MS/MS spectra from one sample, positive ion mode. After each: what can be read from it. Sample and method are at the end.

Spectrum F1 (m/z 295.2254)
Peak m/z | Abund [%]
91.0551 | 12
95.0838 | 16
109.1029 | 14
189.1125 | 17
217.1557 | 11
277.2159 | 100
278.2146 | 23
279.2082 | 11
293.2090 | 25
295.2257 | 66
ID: Assigned ions: 277.2159 C18H29O2+, 109.1029 C8H13+, 95.0838 C7H11+. Composition C18H31O3+; not identified further. RT = 356 s

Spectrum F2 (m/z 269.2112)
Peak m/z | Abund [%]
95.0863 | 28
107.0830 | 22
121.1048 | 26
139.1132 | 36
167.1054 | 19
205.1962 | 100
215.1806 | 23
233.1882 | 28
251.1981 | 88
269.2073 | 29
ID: Fragments: 251.1981 C16H27O2+, 233.1882 C16H25O+, 215.1806 C16H23+, 205.1962 C15H25+, 139.1132 C9H15O+, 95.0863 C7H11+. Tentative composition C16H29O3+. RT = 357 s

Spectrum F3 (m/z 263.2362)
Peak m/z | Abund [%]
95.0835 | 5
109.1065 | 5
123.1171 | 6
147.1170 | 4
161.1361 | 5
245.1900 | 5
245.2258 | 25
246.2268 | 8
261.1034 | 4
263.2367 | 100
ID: Main product ions: 245.2258 C18H29+, 147.1170 C11H15+, 123.1171 C9H15+. Composition C18H31O+; not identified further. RT = 362 s

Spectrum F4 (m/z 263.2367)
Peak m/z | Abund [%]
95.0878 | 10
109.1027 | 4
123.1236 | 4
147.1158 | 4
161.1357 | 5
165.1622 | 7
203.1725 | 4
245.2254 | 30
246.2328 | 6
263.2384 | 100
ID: Main product ions: 245.2254 C18H29+, 165.1622 C12H21+, 109.1027 C8H13+. Composition C18H31O+; not identified further. RT = 364 s

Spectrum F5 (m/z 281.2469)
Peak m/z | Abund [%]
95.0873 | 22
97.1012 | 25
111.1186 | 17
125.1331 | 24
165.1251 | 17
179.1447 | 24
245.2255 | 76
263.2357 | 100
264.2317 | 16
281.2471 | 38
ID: Assigned ions: 263.2357 C18H31O+, 245.2255 C18H29+. Composition C18H33O2+; not identified further. Class: Fatty Acyls. RT = 367 s

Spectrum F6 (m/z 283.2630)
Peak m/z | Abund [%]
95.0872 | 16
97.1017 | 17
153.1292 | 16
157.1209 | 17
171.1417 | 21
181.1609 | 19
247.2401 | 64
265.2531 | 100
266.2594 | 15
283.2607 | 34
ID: Assigned ions: 265.2531 C18H33O+, 247.2401 C18H31+, 157.1209 C9H17O2+, 153.1292 C10H17O+, 97.1017 C7H13+, 95.0872 C7H11+. Composition C18H35O2+; not identified further. RT = 390 s

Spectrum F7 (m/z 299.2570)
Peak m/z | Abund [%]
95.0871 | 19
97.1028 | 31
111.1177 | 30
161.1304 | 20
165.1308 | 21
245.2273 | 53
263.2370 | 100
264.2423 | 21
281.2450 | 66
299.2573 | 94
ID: Assigned ions: 281.2450 C18H33O2+, 263.2370 C18H31O+, 245.2273 C18H29+, 111.1177 C8H15+, 97.1028 C7H13+, 95.0871 C7H11+. Level 3: related to FA 18:2, with +H2O (+18.0106 Da). 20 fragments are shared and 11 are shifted. Ion formula C18H35O3+. The formula is firmer than the structure. RT = 404 s

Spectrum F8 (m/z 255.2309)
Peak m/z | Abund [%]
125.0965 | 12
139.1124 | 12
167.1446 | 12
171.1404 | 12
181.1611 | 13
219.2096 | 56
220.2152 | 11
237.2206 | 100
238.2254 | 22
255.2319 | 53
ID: Fragments: 237.2206 C16H29O+, 219.2096 C16H27+, 167.1446 C11H19O+, 139.1124 C9H15O+. Composition C16H31O2+; not identified further. RT = 428 s

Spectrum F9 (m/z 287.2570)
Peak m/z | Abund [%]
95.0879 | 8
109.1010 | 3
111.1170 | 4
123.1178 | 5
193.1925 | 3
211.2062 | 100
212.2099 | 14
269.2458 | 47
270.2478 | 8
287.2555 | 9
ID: Assigned ions: 269.2458 C17H33O2+, 211.2062 C14H27O+, 123.1178 C9H15+. Likely formula C17H34O3 ([M+H]+, ion C17H35O3+). Class: Fatty Acyls. RT = 434 s.
Chance of each structure for C17H34O3 [M+H]+: 3-hydroxypropyl tetradecanoate, CCCCCCCCCCCCCC(=O)OCCCO 25%; 2-hydroxypropyl tetradecanoate, CCCCCCCCCCCCCC(=O)OCC(C)O 5%; not listed 70%

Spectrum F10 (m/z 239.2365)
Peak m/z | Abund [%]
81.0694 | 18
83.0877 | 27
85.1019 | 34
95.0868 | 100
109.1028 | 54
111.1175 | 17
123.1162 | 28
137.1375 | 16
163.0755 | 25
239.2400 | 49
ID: Fragment formulas: 109.1028 C8H13+, 95.0868 C7H11+, 85.1019 C6H13+. Composition C16H31O+; not identified further. RT = 456 s

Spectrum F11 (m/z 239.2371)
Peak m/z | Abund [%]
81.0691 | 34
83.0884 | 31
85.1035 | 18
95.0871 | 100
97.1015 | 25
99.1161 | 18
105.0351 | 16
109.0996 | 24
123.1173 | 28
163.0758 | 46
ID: Peaks explained: 123.1173 C9H15+, 95.0871 C7H11+, 81.0691 C6H9+. Composition C16H31O+; not identified further. Class: Fatty Acyls. RT = 459 s

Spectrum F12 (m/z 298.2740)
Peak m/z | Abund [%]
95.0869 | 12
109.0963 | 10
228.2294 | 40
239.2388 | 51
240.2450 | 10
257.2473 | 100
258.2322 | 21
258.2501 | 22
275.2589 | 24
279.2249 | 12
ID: Main product ions: 257.2473 C16H33O2+, 239.2388 C16H31O+, 228.2294 C14H30NO+, 95.0869 C7H11+. Composition C18H36NO2+; not identified further. RT = 459 s

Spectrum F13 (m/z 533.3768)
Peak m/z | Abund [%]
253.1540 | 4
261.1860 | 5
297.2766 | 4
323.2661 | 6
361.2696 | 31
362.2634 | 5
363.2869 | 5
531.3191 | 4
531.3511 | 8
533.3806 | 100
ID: Likely formula C30H54O6 ([M+Na]+, ion C30H54NaO6+). Class: Fatty Acyls. This ion alone may not settle the call. RT = 508 s

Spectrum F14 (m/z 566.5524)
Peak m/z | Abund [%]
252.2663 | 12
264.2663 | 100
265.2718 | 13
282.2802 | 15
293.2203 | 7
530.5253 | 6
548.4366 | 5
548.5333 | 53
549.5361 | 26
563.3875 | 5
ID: The precursor loses H4O2 (two waters) to 530.5253. Characteristic ions: 264.2663 d18:1 sphingoid base. [M+H]+ of C36H71NO3. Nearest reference: Cer 18:1;O2/18:0; the fit is partial. Belongs to ceramide. RT = 519 s

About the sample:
Source given for the study: environmental samples
MS platform: maXis
Material: soil swab near human cadaver
Treatment: cadaver decomposition
Setting: semi-arid steppe facility
Method: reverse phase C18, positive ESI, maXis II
Data set: Postmortem interval prediction using metabolomics - Soil samples during body decomposition
